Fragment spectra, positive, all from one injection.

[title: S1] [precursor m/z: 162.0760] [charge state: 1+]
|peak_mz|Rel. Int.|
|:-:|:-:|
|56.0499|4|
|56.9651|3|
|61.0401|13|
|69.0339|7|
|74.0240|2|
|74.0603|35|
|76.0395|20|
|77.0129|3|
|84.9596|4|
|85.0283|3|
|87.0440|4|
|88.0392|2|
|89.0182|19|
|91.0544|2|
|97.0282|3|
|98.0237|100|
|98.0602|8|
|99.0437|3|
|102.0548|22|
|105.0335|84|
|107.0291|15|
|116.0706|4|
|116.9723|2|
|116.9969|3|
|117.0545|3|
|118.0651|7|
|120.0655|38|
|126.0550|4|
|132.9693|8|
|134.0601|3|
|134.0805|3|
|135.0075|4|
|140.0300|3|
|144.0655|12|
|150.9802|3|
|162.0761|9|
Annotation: Ion C6H12NO4+, likely [M+H]+ of C6H11NO4; structure open. (p = 0.97). Retention 416 s.
Peaks:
- 69.0339 C4H5O+
- 74.0603 C3H8NO+
- 76.0395 C2H6NO2+
- 98.0237 C4H4NO2+
- 98.0602 C5H8NO+
- 102.0548 C4H8NO2+
- 120.0655 C4H10NO3+
- 126.0550 C6H8NO2+
- 144.0655 C6H10NO3+
- 162.0761 precursor
Candidates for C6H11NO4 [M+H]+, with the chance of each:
- 0.06 N-acetyl-threonine, CC(=O)NC(C(=O)O)C(C)O
- 0.04 3-hydroxybutyroyl glycine, CC(O)CC(=O)NCC(=O)O
- 0.90 none of these

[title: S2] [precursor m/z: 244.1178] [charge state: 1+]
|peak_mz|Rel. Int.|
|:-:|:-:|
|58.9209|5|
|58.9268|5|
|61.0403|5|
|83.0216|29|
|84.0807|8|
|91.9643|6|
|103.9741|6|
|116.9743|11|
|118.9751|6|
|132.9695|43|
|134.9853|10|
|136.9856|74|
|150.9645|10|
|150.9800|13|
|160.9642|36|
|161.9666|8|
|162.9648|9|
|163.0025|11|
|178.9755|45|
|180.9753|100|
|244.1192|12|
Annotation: Unassigned. Retention 423 s.

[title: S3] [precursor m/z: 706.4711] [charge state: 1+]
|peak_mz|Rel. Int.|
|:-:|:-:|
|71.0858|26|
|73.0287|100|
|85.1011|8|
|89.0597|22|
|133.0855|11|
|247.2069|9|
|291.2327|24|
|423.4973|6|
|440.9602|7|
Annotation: Ion C36H68NO12+, likely [M+NH4]+ of C36H64O12; structure open. (p = 0.91). Retention 428 s.
Peaks:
- 71.0858 C5H11+
- 73.0287 C3H5O2+
- 85.1011 C6H13+
- 89.0597 C4H9O2+
- 133.0855 C6H13O3+
- 291.2327 C19H31O2+
Candidates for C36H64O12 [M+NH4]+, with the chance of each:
- 0.15 CCCCCCCCCc1ccc(OCCOCCOCCOCCOCCOCCOCCOCCOCCOCCOC=O)cc1 (in silico)
- 0.08 CCCCCCCCCc1ccc(OCCOCCOCCOCCOCCOCCOCCOCCOCCOCC(=O)OC)cc1
- 0.07 CCCCCCCCCc1ccc(OCCOCCOCCOCCOCCOCCOCCOCCOCCOCCC(=O)O)cc1
- 0.70 none of these

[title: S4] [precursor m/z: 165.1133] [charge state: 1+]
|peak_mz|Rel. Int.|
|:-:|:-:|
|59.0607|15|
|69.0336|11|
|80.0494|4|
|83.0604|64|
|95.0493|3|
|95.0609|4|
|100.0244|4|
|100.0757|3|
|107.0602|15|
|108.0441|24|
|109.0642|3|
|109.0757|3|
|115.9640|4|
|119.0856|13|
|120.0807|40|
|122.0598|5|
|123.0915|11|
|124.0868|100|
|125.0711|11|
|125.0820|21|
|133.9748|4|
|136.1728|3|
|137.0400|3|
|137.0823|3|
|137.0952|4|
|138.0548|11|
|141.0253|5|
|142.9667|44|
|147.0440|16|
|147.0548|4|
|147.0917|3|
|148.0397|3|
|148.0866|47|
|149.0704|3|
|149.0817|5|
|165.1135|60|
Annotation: Ion formula C8H13N4+; adduct and structure open. (p = 1.00). Retention 433 s.
Peaks:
- 59.0607 C2H7N2+
- 83.0604 C4H7N2+
- 95.0609 C5H7N2+
- 107.0602 C6H7N2+
- 123.0915 C7H11N2+
- 124.0868 C6H10N3+
- 125.0820 C5H9N4+
- 148.0866 C8H10N3+
- 149.0817 C7H9N4+
- 165.1135 precursor

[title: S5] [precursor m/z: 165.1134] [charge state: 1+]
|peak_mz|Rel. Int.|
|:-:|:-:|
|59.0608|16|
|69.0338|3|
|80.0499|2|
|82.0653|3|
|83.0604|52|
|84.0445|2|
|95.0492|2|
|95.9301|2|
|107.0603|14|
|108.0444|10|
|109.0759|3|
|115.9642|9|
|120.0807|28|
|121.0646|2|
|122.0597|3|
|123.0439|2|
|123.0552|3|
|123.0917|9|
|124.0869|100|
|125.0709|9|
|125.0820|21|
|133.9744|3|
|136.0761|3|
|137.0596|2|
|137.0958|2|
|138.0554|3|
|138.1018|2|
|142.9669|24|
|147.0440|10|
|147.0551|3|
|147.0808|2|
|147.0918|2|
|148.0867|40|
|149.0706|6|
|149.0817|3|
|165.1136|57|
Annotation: Ion formula C8H13N4+; adduct and structure open. (p = 0.94). Retention 470 s.
Peaks:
- 59.0608 C2H7N2+
- 83.0604 C4H7N2+
- 107.0603 C6H7N2+
- 123.0917 C7H11N2+
- 124.0869 C6H10N3+
- 125.0820 C5H9N4+
- 148.0867 C8H10N3+
- 165.1136 precursor

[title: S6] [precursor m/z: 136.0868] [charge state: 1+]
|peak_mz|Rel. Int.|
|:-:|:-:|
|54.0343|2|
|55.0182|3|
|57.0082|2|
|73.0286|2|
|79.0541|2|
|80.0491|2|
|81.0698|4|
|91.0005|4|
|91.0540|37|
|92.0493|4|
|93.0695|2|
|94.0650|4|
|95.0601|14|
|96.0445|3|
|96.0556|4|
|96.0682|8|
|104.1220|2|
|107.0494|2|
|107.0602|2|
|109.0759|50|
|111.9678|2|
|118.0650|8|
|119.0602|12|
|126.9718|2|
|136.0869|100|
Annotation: Ion formula C7H10N3+; adduct and structure open. (p = 1.00). Retention 500 s.
Peaks:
- 79.0541 C6H7+
- 81.0698 C6H9+
- 92.0493 C6H6N+
- 94.0650 C6H8N+
- 95.0601 C5H7N2+
- 96.0556 C4H6N3+
- 107.0602 C6H7N2+
- 109.0759 C6H9N2+
- 119.0602 C7H7N2+
- 136.0869 precursor

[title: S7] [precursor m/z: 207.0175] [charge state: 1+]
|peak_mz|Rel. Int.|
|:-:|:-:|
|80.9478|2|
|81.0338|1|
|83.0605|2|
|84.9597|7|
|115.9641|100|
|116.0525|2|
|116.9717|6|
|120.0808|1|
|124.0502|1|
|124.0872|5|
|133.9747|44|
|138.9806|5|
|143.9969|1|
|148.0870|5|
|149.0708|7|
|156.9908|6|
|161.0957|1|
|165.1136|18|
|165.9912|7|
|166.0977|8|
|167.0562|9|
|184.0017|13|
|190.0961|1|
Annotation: Not annotated. Retention 521 s.

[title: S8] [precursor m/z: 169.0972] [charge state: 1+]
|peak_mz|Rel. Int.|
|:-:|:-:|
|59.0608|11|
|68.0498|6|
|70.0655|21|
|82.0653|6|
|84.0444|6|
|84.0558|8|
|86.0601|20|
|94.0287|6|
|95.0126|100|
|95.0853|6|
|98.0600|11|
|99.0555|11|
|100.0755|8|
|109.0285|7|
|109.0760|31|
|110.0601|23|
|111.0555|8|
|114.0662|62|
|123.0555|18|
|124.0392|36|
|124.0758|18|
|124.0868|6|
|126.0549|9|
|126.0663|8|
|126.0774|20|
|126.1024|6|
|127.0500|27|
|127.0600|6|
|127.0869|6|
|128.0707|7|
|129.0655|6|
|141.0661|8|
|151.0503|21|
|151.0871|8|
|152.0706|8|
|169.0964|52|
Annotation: Ion C8H13N2O2+, likely [M+H]+ of C8H12N2O2; structure open. (p = 0.93). Retention 525 s.
Peaks:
- 59.0608 C2H7N2+
- 68.0498 C4H6N+
- 70.0655 C4H8N+
- 82.0653 C5H8N+
- 84.0444 C4H6NO+
- 86.0601 C4H8NO+
- 94.0287 C5H4NO+
- 95.0126 C5H3O2+
- 95.0853 C7H11+
- 98.0600 C5H8NO+
- 99.0555 C4H7N2O+
- 100.0755 C5H10NO+
- 109.0285 C6H5O2+
- 109.0760 C6H9N2+
- 110.0601 C6H8NO+
- 111.0555 C5H7N2O+
- 123.0555 C6H7N2O+
- 124.0392 C6H6NO2+
- 124.0758 C7H10NO+
- 126.0549 C6H8NO2+
- 127.0500 C5H7N2O2+
- 127.0869 C6H11N2O+
- 128.0707 C6H10NO2+
- 129.0655 C5H9N2O2+
- 141.0661 C6H9N2O2+
- 151.0871 C8H11N2O+
- 152.0706 C8H10NO2+
- 169.0964 precursor
Candidates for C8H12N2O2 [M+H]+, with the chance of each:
- 0.49 N-(3-aminopropyl)furan-2-carboxamide, NCCCNC(=O)c1ccco1
- 0.51 none of these

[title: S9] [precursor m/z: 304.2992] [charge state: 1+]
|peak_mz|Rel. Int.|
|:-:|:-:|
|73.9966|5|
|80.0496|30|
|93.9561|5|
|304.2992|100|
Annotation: Ion formula C21H38N+; adduct and structure open. Likely class: Pyridines and derivatives. (p = 1.00). Retention 531 s.
Peaks:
- 80.0496 C5H6N+
- 304.2992 precursor

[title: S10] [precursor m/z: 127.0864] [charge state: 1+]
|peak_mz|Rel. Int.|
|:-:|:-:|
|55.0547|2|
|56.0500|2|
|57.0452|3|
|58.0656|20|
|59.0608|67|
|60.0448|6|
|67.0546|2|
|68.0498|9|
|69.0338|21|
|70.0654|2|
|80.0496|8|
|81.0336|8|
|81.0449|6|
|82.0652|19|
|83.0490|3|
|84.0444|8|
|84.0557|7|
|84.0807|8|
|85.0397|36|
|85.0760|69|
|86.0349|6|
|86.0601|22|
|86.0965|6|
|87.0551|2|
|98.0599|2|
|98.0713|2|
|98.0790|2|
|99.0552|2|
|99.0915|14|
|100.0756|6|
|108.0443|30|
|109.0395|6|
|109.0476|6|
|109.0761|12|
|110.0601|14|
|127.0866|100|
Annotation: Ion formula C6H11N2O+; adduct and structure open. (p = 0.99). Retention 546 s.
Peaks:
- 57.0452 C2H5N2+
- 58.0656 C3H8N+
- 59.0608 C2H7N2+
- 60.0448 C2H6NO+
- 68.0498 C4H6N+
- 69.0338 C4H5O+
- 80.0496 C5H6N+
- 81.0336 C5H5O+
- 81.0449 C4H5N2+
- 82.0652 C5H8N+
- 83.0490 C5H7O+
- 84.0444 C4H6NO+
- 84.0807 C5H10N+
- 85.0397 C3H5N2O+
- 85.0760 C4H9N2+
- 86.0601 C4H8NO+
- 99.0915 C5H11N2+
- 100.0756 C5H10NO+
- 109.0761 C6H9N2+
- 110.0601 C6H8NO+
- 127.0866 precursor

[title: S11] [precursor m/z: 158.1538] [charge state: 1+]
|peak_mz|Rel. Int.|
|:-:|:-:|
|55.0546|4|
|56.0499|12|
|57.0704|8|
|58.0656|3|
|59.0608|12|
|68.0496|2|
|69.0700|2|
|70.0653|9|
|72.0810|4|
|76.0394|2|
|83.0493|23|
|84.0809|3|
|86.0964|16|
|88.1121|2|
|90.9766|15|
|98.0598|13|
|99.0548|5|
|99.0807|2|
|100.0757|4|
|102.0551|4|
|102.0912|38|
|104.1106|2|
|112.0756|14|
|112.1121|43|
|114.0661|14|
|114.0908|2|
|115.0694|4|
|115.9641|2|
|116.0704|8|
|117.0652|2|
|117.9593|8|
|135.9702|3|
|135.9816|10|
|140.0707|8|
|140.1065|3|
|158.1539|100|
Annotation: Ion C9H20NO+, likely [M+H]+ of C9H19NO; structure open. (p = 0.91). Retention 549 s.
Peaks:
- 55.0546 C4H7+
- 56.0499 C3H6N+
- 57.0704 C4H9+
- 58.0656 C3H8N+
- 68.0496 C4H6N+
- 69.0700 C5H9+
- 70.0653 C4H8N+
- 72.0810 C4H10N+
- 83.0493 C5H7O+
- 84.0809 C5H10N+
- 86.0964 C5H12N+
- 88.1121 C5H14N+
- 99.0807 C6H11O+
- 100.0757 C5H10NO+
- 102.0912 C5H12NO+
- 112.1121 C7H14N+
- 114.0908 C6H12NO+
- 158.1539 precursor

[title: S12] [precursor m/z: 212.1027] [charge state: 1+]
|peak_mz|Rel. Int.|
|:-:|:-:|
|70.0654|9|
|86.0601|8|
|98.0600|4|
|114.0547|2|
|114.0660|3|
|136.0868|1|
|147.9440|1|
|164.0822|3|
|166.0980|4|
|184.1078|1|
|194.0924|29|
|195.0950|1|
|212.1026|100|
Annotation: Ion C9H14N3O3+, likely [M+H]+ of C9H13N3O3; structure open. (p = 0.91). Retention 550 s.
Peaks:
- 70.0654 C4H8N+
- 86.0601 C4H8NO+
- 98.0600 C5H8NO+
- 114.0547 C5H8NO2+
- 114.0660 C4H8N3O+
- 164.0822 C8H10N3O+
- 166.0980 C8H12N3O+
- 194.0924 C9H12N3O2+
- 212.1026 precursor

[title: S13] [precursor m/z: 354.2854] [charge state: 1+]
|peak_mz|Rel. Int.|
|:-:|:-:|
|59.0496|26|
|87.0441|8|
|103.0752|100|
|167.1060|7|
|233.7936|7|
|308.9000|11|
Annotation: Ion C17H40NO6+, likely [M+NH4]+ of C17H36O6; structure open. Likely class: Organooxygen compounds. (p = 0.92). Retention 555 s.
Peaks:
- 59.0496 C3H7O+
- 87.0441 C4H7O2+
- 103.0752 C5H11O2+
- 167.1060 C10H15O2+
Candidates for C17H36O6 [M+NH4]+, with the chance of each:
- 0.24 CCCCOCCOCCOCOCCOCCOCCCC
- 0.76 none of these

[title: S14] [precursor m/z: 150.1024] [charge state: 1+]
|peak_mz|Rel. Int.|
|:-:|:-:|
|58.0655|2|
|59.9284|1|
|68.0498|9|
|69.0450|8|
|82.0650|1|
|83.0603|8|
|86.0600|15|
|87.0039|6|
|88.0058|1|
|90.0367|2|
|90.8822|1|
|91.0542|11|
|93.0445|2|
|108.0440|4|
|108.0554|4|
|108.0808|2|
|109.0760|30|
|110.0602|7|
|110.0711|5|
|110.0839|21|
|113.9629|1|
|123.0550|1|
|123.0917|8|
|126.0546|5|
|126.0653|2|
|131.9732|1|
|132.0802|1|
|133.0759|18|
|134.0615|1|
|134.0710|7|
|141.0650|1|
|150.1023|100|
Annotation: Ion formula C8H12N3+; adduct and structure open. (p = 0.99). Retention 562 s.
Peaks:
- 58.0655 C3H8N+
- 68.0498 C4H6N+
- 69.0450 C3H5N2+
- 83.0603 C4H7N2+
- 91.0542 C7H7+
- 93.0445 C5H5N2+
- 108.0554 C5H6N3+
- 108.0808 C7H10N+
- 109.0760 C6H9N2+
- 110.0711 C5H8N3+
- 123.0917 C7H11N2+
- 133.0759 C8H9N2+
- 134.0710 C7H8N3+
- 150.1023 precursor

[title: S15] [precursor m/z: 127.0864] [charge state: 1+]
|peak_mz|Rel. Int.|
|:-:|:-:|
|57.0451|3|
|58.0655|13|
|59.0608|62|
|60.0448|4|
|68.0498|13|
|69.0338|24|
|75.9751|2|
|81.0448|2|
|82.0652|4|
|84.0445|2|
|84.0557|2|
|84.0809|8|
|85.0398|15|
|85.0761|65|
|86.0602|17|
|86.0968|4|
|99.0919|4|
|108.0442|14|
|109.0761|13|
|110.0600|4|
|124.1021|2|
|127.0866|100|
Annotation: Ion formula C6H11N2O+; adduct and structure open. (p = 1.00). Retention 576 s.
Peaks:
- 57.0451 C2H5N2+
- 58.0655 C3H8N+
- 59.0608 C2H7N2+
- 60.0448 C2H6NO+
- 68.0498 C4H6N+
- 69.0338 C4H5O+
- 82.0652 C5H8N+
- 84.0809 C5H10N+
- 85.0398 C3H5N2O+
- 85.0761 C4H9N2+
- 86.0602 C4H8NO+
- 99.0919 C5H11N2+
- 109.0761 C6H9N2+
- 110.0600 C6H8NO+
- 127.0866 precursor

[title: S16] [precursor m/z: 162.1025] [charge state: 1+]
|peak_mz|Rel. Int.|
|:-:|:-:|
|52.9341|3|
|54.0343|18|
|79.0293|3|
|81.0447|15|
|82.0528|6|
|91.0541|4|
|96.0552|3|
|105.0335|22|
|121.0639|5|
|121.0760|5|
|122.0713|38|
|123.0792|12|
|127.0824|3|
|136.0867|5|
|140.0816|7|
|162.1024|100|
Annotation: Ion formula C9H12N3+; adduct and structure open. (p = 0.99). Retention 582 s.
Peaks:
- 54.0343 C3H4N+
- 79.0293 C4H3N2+
- 81.0447 C4H5N2+
- 91.0541 C7H7+
- 96.0552 C4H6N3+
- 121.0639 C6H7N3+•
- 121.0760 C7H9N2+
- 122.0713 C6H8N3+
- 123.0792 C6H9N3+•
- 136.0867 C7H10N3+
- 162.1024 precursor

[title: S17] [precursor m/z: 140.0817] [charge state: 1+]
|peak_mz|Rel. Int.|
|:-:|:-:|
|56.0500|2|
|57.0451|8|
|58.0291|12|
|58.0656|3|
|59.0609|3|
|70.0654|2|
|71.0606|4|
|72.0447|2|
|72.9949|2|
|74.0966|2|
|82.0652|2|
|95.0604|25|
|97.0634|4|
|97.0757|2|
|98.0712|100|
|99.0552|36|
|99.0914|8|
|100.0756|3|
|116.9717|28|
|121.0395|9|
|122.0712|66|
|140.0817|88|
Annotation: Ion formula C6H10N3O+; adduct and structure open. Likely class: Organonitrogen compounds. (p = 1.00). Retention 589 s.
Peaks:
- 57.0451 C2H5N2+
- 58.0291 C2H4NO+
- 71.0606 C3H7N2+
- 95.0604 C5H7N2+
- 98.0712 C4H8N3+
- 99.0552 C4H7N2O+
- 122.0712 C6H8N3+
- 140.0817 precursor

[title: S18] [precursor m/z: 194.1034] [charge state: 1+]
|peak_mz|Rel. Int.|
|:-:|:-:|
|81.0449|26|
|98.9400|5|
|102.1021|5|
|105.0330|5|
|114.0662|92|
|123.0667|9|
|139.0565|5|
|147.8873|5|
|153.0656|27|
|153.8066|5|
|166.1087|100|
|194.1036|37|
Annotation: Ion formula C8H12N5O+; adduct and structure open. (p = 0.96). Retention 604 s.
Peaks:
- 81.0449 C4H5N2+
- 114.0662 C4H8N3O+
- 123.0667 C5H7N4+
- 166.1087 C7H12N5+
- 194.1036 precursor

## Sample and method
Mass spectrometer: Q Exactive
This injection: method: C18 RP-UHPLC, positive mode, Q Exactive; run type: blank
Project: IIN - Seed Urine Data
Tags: Urine, Diabetes, Human
